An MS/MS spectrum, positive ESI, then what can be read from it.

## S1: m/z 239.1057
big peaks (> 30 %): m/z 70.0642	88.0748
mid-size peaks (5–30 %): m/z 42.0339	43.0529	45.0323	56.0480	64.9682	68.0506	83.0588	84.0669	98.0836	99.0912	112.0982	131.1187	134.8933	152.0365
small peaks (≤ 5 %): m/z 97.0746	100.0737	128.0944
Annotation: Formula C8H18N2O4S, ion [M+H]+. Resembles 4-(2-Hydroxyethyl)-1-piperazineethanesulfonic acid (C(CN1CC[NH+](CCO)CC1)S(=O)(=O)[O-]) but not peak for peak; possibly an isomer. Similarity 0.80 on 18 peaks. Retention 1.0 min.
Assigned peaks: 42.0339 C2H4N+; 64.9682 HO2S+; 70.0642 C4H8N+; 88.0748 C4H10NO+; 99.0912 C5H11N2+; 131.1187 C6H15N2O+; 152.0365 C4H10NO3S+

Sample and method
Organism: Phaeobacter piscinae
Mass spectrometer: 6540 Q-TOF LC/MS
Preparation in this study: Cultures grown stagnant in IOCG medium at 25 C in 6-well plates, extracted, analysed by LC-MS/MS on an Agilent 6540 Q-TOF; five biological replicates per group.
Time: 72 h
Genotype: tdaB deletion mutant
Genome: PRJNA266107
Strain: S26
Data set: Phaeobacter and mutant time series 17 and 72 hours
